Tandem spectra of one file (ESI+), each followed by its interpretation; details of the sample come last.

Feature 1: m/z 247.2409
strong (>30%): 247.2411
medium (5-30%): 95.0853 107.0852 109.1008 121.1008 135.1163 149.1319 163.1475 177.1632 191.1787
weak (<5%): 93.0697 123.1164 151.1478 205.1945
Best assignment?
Ion formula C18H31+; adduct and structure open. Elutes at 43.2 min.
Peaks: 247.2411 C18H31+ (precursor); 205.1945 C15H25+ loss of C3H6; 191.1787 C14H23+ loss of C4H8; 177.1632 C13H21+ loss of C5H10; 163.1475 C12H19+ loss of C6H12; 151.1478 C11H19+ loss of C7H12; 149.1319 C11H17+ loss of C7H14; 135.1163 C10H15+; 123.1164 C9H15+; 121.1008 C9H13+; 109.1008 C8H13+; 107.0852 C8H11+; 95.0853 C7H11+; 93.0697 C7H9+

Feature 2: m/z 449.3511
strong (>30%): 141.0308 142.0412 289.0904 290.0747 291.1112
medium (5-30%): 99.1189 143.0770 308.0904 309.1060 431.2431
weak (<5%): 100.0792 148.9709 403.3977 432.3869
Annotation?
Not annotated. Elutes at 45.3 min.

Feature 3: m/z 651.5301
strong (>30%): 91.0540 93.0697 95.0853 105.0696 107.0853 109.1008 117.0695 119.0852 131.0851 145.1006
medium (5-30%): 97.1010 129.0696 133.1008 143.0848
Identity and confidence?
C43H71O4+; most likely C43H72O5 as [M+H-H2O]+. No structure assigned. Class: Glycerolipids. Elutes at 45.4 min.
Peaks: 145.1006 C11H13+; 143.0848 C11H11+; 133.1008 C10H13+; 131.0851 C10H11+; 129.0696 C10H9+; 119.0852 C9H11+; 117.0695 C9H9+; 109.1008 C8H13+; 107.0853 C8H11+; 105.0696 C8H9+; 97.1010 C7H13+; 95.0853 C7H11+; 93.0697 C7H9+; 91.0540 C7H7+

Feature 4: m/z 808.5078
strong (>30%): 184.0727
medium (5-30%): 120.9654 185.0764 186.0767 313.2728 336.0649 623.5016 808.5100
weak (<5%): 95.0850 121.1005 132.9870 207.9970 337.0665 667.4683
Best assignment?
C44H75NO10P+; most likely C44H74NO10P as [M+H]+. No structure assigned. Class: Glycerophospholipids. Elutes at 46.0 min.
Peaks: 808.5100 C44H75NO10P+ (precursor); 667.4683 C38H68O7P+; 313.2728 C19H37O3+; 184.0727 C5H15NO4P+

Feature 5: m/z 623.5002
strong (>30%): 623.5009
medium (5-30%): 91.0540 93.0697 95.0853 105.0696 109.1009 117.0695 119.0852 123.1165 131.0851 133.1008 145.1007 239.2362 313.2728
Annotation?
C41H67O4+; most likely C41H68O5 as [M+H-H2O]+. No structure assigned. Class: Glycerolipids. Elutes at 46.1 min.
Peaks: 623.5009 C41H67O4+ (precursor); 313.2728 C19H37O3+; 239.2362 C16H31O+; 145.1007 C11H13+; 133.1008 C10H13+; 131.0851 C10H11+; 123.1165 C9H15+; 119.0852 C9H11+; 117.0695 C9H9+; 109.1009 C8H13+; 105.0696 C8H9+; 95.0853 C7H11+; 93.0697 C7H9+; 91.0540 C7H7+

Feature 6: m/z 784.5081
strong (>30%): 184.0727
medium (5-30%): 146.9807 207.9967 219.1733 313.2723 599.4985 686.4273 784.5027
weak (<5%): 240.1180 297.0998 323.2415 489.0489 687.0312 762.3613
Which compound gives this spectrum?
C42H75NO10P+; most likely C42H74NO10P as [M+H]+. No structure assigned. Elutes at 46.5 min.
Peaks: 784.5027 C42H75NO10P+ (precursor); 323.2415 C16H35O6+; 313.2723 C19H37O3+; 219.1733 C15H23O+; 184.0727 C5H15NO4P+

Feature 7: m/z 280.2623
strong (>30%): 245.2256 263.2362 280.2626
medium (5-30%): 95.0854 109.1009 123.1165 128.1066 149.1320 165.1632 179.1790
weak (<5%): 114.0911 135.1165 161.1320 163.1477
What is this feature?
Ion formula C18H34NO+; adduct and structure open. Elutes at 46.6 min.
Peaks: 280.2626 C18H34NO+ (precursor); 263.2362 C18H31O+ loss of NH3; 245.2256 C18H29+ loss of H2O + NH3; 179.1790 C13H23+; 165.1632 C12H21+; 163.1477 C12H19+; 149.1320 C11H17+; 135.1165 C10H15+; 128.1066 C7H14NO+; 123.1165 C9H15+; 114.0911 C6H12NO+; 109.1009 C8H13+; 95.0854 C7H11+

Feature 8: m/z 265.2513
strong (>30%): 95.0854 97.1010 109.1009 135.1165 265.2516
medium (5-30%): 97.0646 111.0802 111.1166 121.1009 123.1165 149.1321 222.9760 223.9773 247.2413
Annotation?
Ion formula C18H33O+; adduct and structure open. Class: Fatty Acyls. Elutes at 46.7 min.
Peaks: 265.2516 C18H33O+ (precursor); 247.2413 C18H31+ loss of H2O; 149.1321 C11H17+; 135.1165 C10H15+; 123.1165 C9H15+; 121.1009 C9H13+; 111.1166 C8H15+; 111.0802 C7H11O+; 109.1009 C8H13+; 97.1010 C7H13+; 97.0646 C6H9O+; 95.0854 C7H11+

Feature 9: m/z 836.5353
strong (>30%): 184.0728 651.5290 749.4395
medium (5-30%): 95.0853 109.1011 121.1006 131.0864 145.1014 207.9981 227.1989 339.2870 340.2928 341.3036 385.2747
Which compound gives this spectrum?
PS 40:6, C46H78NO10P, [M+H]+; phosphatidylserine by its class-specific fragments. Elutes at 46.9 min.
Peaks: 749.4395 C41H66O10P+ loss of C5H13N; 341.3036 C21H41O3+; 339.2870 C21H39O3+; 227.1989 C14H27O2+; 145.1014 C11H13+; 121.1006 C9H13+; 109.1011 C8H13+; 95.0853 C7H11+

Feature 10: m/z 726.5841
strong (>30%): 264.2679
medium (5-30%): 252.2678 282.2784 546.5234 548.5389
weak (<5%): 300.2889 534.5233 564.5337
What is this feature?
[M+H]+ of HexCer 18:1;O2/18:1, C42H79NO8 (rule-based lipid annotation). Double-bond positions are not determined. Elutes at 47.1 min.
Peaks: 548.5389 C36H70NO2+; 546.5234 C36H68NO2+; 534.5233 C35H68NO2+; 300.2889 C18H38NO2+; 282.2784 C18H36NO+; 264.2679 C18H34N+; 252.2678 C17H34N+

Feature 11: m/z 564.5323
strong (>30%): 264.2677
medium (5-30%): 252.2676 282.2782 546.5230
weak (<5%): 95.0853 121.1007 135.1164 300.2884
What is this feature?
ceramide; Cer 18:1;O2/18:1; C36H69NO3; [M+H]+. Double-bond positions are not determined. Elutes at 47.2 min.
Peaks: 546.5230 C36H68NO2+ loss of H2O; 282.2782 C18H36NO+; 264.2677 C18H34N+; 252.2676 C17H34N+

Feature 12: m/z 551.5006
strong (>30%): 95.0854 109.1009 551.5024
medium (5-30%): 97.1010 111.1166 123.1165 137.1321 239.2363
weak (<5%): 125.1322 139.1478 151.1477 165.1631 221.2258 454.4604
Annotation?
Ion formula C35H67O4+; adduct and structure open. Class: Glycerolipids. Elutes at 48.0 min.
Peaks: 551.5024 C35H67O4+ (precursor); 239.2363 C16H31O+; 221.2258 C16H29+; 165.1631 C12H21+; 151.1477 C11H19+; 137.1321 C10H17+; 125.1322 C9H17+; 123.1165 C9H15+; 111.1166 C8H15+; 109.1009 C8H13+; 97.1010 C7H13+; 95.0854 C7H11+

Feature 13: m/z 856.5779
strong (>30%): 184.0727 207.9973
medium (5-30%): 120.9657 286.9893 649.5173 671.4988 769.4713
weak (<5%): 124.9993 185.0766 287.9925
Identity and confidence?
Level 3: PC 42:9 | C50H82NO8P | [M+H]+. Sum composition; the individual chains are not resolved. Elutes at 48.2 min.
Peaks: 184.0727 C5H15NO4P+

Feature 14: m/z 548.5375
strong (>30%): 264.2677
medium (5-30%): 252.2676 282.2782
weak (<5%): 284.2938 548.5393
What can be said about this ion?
Ion formula C36H70NO2+; adduct and structure open. Class: Sphingolipids. Elutes at 48.4 min.
Peaks: 548.5393 C36H70NO2+ (precursor); 282.2782 C18H36NO+; 264.2677 C18H34N+; 252.2676 C17H34N+

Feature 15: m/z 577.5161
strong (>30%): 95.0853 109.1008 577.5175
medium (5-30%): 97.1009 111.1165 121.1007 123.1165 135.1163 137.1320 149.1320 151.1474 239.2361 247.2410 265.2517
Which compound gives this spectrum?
Ion formula C37H69O4+; adduct and structure open. Class: Glycerolipids. Elutes at 48.5 min.
Peaks: 577.5175 C37H69O4+ (precursor); 265.2517 C18H33O+; 247.2410 C18H31+; 239.2361 C16H31O+; 151.1474 C11H19+; 149.1320 C11H17+; 137.1320 C10H17+; 135.1163 C10H15+; 123.1165 C9H15+; 121.1007 C9H13+; 111.1165 C8H15+; 109.1008 C8H13+; 97.1009 C7H13+; 95.0853 C7H11+

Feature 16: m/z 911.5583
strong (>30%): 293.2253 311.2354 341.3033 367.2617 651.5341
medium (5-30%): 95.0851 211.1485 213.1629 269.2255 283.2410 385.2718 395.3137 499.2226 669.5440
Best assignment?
C49H84O13P+; most likely C49H83O13P as [M+H]+. No structure assigned. Elutes at 48.9 min.
Peaks: 651.5341 C43H71O4+; 499.2226 C28H36O6P+; 395.3137 C24H43O4+; 367.2617 C25H35O2+; 341.3033 C21H41O3+; 311.2354 C22H31O+; 293.2253 C22H29+; 283.2410 C21H31+; 269.2255 C20H29+; 213.1629 C16H21+; 211.1485 C16H19+; 95.0851 C7H11+

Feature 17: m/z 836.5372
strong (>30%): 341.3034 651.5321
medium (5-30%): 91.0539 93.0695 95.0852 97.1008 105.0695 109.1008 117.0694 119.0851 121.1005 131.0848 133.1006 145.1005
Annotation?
PS 40:6, C46H78NO10P, [M+H]+; phosphatidylserine by its class-specific fragments. Sum composition; the individual chains are not resolved. Elutes at 49.0 min.
Peaks: 341.3034 C21H41O3+; 145.1005 C11H13+; 133.1006 C10H13+; 131.0848 C10H11+; 121.1005 C9H13+; 119.0851 C9H11+; 117.0694 C9H9+; 109.1008 C8H13+; 105.0695 C8H9+; 97.1008 C7H13+; 95.0852 C7H11+; 93.0695 C7H9+; 91.0539 C7H7+

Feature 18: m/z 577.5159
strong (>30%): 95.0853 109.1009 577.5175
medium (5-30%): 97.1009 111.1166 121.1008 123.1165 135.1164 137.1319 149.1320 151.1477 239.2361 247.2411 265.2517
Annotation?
Ion formula C37H69O4+; adduct and structure open. Class: Glycerolipids. Elutes at 49.6 min.
Peaks: 577.5175 C37H69O4+ (precursor); 265.2517 C18H33O+; 247.2411 C18H31+; 239.2361 C16H31O+; 151.1477 C11H19+; 149.1320 C11H17+; 137.1319 C10H17+; 135.1164 C10H15+; 123.1165 C9H15+; 121.1008 C9H13+; 111.1166 C8H15+; 109.1009 C8H13+; 97.1009 C7H13+; 95.0853 C7H11+

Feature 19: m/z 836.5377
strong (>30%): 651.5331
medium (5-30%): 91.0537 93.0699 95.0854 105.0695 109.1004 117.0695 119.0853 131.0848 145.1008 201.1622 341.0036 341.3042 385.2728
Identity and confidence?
Fragments are those of a phosphatidylserine. Mass fits PS 40:6, C46H78NO10P, as [M+H]+. Elutes at 50.0 min.
Peaks: 385.2728 C25H37O3+; 341.3042 C21H41O3+; 341.0036 C13H10O9P+; 201.1622 C15H21+; 145.1008 C11H13+; 131.0848 C10H11+; 119.0853 C9H11+; 117.0695 C9H9+; 109.1004 C8H13+; 105.0695 C8H9+; 95.0854 C7H11+; 93.0699 C7H9+; 91.0537 C7H7+

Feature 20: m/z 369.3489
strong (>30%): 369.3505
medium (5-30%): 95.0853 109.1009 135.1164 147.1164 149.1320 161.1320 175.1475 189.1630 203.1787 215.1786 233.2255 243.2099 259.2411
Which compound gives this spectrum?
Ion formula C27H45+; adduct and structure open. Class: Steroids and steroid derivatives. Elutes at 50.9 min.
Peaks: 369.3505 C27H45+ (precursor); 259.2411 C19H31+; 243.2099 C18H27+; 233.2255 C17H29+; 215.1786 C16H23+; 203.1787 C15H23+; 189.1630 C14H21+; 175.1475 C13H19+; 161.1320 C12H17+; 149.1320 C11H17+; 147.1164 C11H15+; 135.1164 C10H15+; 109.1009 C8H13+; 95.0853 C7H11+

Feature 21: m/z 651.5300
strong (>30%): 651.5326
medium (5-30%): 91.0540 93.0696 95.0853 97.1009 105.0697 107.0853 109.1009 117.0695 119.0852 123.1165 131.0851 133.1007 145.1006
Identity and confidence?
Ion formula C43H71O4+; adduct and structure open. Class: Glycerolipids. Elutes at 50.9 min.
Peaks: 651.5326 C43H71O4+ (precursor); 145.1006 C11H13+; 133.1007 C10H13+; 131.0851 C10H11+; 123.1165 C9H15+; 119.0852 C9H11+; 117.0695 C9H9+; 109.1009 C8H13+; 107.0853 C8H11+; 105.0697 C8H9+; 97.1009 C7H13+; 95.0853 C7H11+; 93.0696 C7H9+; 91.0540 C7H7+

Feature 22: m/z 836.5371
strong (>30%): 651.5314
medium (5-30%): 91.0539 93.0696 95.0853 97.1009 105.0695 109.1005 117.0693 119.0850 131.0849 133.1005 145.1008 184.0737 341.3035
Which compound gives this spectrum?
phosphatidylserine; PS 40:6; C46H78NO10P; [M+H]+. Elutes at 51.0 min.
Peaks: 341.3035 C21H41O3+; 145.1008 C11H13+; 133.1005 C10H13+; 131.0849 C10H11+; 119.0850 C9H11+; 117.0693 C9H9+; 109.1005 C8H13+; 105.0695 C8H9+; 97.1009 C7H13+; 95.0853 C7H11+; 93.0696 C7H9+; 91.0539 C7H7+

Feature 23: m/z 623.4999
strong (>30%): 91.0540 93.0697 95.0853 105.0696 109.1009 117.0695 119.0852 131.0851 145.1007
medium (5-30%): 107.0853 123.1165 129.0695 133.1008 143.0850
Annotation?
C41H67O4+; most likely C41H68O5 as [M+H-H2O]+. No structure assigned. Class: Glycerolipids. Elutes at 52.0 min.
Peaks: 145.1007 C11H13+; 143.0850 C11H11+; 133.1008 C10H13+; 131.0851 C10H11+; 129.0695 C10H9+; 123.1165 C9H15+; 119.0852 C9H11+; 117.0695 C9H9+; 109.1009 C8H13+; 107.0853 C8H11+; 105.0696 C8H9+; 95.0853 C7H11+; 93.0697 C7H9+; 91.0540 C7H7+

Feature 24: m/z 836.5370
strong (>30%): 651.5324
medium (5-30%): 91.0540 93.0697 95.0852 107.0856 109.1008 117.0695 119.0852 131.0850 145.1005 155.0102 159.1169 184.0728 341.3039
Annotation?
Fragments are those of a phosphatidylserine. Mass fits PS 40:6, C46H78NO10P, as [M+H]+. Elutes at 52.0 min.
Peaks: 341.3039 C21H41O3+; 159.1169 C12H15+; 155.0102 C3H8O5P+; 145.1005 C11H13+; 131.0850 C10H11+; 119.0852 C9H11+; 117.0695 C9H9+; 109.1008 C8H13+; 107.0856 C8H11+; 95.0852 C7H11+; 93.0697 C7H9+; 91.0540 C7H7+

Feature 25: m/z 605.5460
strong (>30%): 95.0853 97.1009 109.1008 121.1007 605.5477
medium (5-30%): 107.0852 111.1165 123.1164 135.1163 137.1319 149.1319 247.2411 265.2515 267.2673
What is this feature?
C39H73O4+; most likely C39H74O5 as [M+H-H2O]+. No structure assigned. Class: Glycerolipids. Elutes at 53.0 min.
Peaks: 605.5477 C39H73O4+ (precursor); 267.2673 C18H35O+; 265.2515 C18H33O+; 247.2411 C18H31+; 149.1319 C11H17+; 137.1319 C10H17+; 135.1163 C10H15+; 123.1164 C9H15+; 121.1007 C9H13+; 111.1165 C8H15+; 109.1008 C8H13+; 107.0852 C8H11+; 97.1009 C7H13+; 95.0853 C7H11+

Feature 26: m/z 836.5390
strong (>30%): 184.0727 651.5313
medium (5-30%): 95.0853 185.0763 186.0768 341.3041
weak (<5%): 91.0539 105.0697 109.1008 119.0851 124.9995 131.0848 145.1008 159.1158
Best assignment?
PS 40:6, C46H78NO10P, [M+H]+; phosphatidylserine by its class-specific fragments. Sum composition; the individual chains are not resolved. Elutes at 53.0 min.
Peaks: 341.3041 C21H41O3+; 131.0848 C10H11+; 119.0851 C9H11+; 109.1008 C8H13+; 95.0853 C7H11+

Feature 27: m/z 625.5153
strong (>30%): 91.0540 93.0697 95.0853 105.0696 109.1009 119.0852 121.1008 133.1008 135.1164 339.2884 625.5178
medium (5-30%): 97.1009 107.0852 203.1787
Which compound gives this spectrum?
C41H69O4+; most likely C41H70O5 as [M+H-H2O]+. No structure assigned. Class: Glycerolipids. Elutes at 53.3 min.
Peaks: 625.5178 C41H69O4+ (precursor); 339.2884 C21H39O3+; 203.1787 C15H23+; 135.1164 C10H15+; 133.1008 C10H13+; 121.1008 C9H13+; 119.0852 C9H11+; 109.1009 C8H13+; 107.0852 C8H11+; 105.0696 C8H9+; 97.1009 C7H13+; 95.0853 C7H11+; 93.0697 C7H9+; 91.0540 C7H7+

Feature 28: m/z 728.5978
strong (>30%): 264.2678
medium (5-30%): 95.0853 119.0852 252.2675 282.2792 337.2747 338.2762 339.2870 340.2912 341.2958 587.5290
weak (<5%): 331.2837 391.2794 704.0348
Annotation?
Level 3: HexCer 18:1;O2/18:0 | C42H81NO8 | [M+H]+. Double-bond positions are not determined. Elutes at 55.4 min.
Peaks: 339.2870 C21H39O3+; 331.2837 C19H39O4+; 282.2792 C18H36NO+; 264.2678 C18H34N+; 252.2675 C17H34N+; 119.0852 C9H11+; 95.0853 C7H11+

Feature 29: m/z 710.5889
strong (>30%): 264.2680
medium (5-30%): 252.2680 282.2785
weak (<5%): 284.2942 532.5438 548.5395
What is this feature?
C42H80NO7+; most likely C42H81NO8 as [M+H-H2O]+. No structure assigned. Elutes at 55.5 min.
Peaks: 282.2785 C18H36NO+; 264.2680 C18H34N+; 252.2680 C17H34N+

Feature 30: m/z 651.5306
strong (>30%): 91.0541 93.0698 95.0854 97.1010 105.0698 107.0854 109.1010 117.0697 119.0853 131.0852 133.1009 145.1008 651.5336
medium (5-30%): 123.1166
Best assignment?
C43H71O4+; most likely C43H72O5 as [M+H-H2O]+. No structure assigned. Elutes at 55.5 min.
Peaks: 651.5336 C43H71O4+ (precursor); 145.1008 C11H13+; 133.1009 C10H13+; 131.0852 C10H11+; 123.1166 C9H15+; 119.0853 C9H11+; 117.0697 C9H9+; 109.1010 C8H13+; 107.0854 C8H11+; 105.0698 C8H9+; 97.1010 C7H13+; 95.0854 C7H11+; 93.0698 C7H9+; 91.0541 C7H7+

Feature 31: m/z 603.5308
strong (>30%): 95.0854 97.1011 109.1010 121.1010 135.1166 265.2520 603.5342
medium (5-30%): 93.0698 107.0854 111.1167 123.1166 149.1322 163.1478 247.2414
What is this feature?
C39H71O4+; most likely C39H72O5 as [M+H-H2O]+. No structure assigned. Class: Glycerolipids. Elutes at 55.9 min.
Peaks: 603.5342 C39H71O4+ (precursor); 265.2520 C18H33O+; 247.2414 C18H31+; 163.1478 C12H19+; 149.1322 C11H17+; 135.1166 C10H15+; 123.1166 C9H15+; 121.1010 C9H13+; 111.1167 C8H15+; 109.1010 C8H13+; 107.0854 C8H11+; 97.1011 C7H13+; 95.0854 C7H11+; 93.0698 C7H9+

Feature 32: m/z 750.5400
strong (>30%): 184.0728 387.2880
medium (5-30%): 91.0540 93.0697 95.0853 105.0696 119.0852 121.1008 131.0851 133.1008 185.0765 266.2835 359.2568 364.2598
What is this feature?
Ion formula C43H77NO7P+; adduct and structure open. Elutes at 56.0 min.
Peaks: 387.2880 C25H39O3+; 364.2598 C18H39NO4P+; 359.2568 C23H35O3+; 266.2835 C18H36N+; 184.0728 C5H15NO4P+; 133.1008 C10H13+; 131.0851 C10H11+; 121.1008 C9H13+; 119.0852 C9H11+; 105.0696 C8H9+; 95.0853 C7H11+; 93.0697 C7H9+; 91.0540 C7H7+

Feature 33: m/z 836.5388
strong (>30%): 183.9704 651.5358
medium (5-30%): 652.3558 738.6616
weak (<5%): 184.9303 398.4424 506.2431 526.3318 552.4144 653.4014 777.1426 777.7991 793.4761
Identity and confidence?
Fragments are those of a phosphatidylserine. Mass fits PS 40:6, C46H78NO10P, as [M+H]+. Sum composition; the individual chains are not resolved. Elutes at 56.1 min.
Peaks: 552.4144 C32H59NO4P+

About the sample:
Organism: Mus musculus
MS platform: LTQ Orbitrap Velos
Study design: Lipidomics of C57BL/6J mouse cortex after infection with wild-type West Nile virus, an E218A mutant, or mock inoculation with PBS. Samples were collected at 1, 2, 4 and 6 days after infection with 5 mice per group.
This injection: material: brain cortex; time: 4 days; method: LC-MS/MS lipidomics, positive mode, C18 150 mm; strain: C57BL/6J; extract: MPLEx chloroform/methanol, lipid phase; treatment: mock (PBS)
Dataset: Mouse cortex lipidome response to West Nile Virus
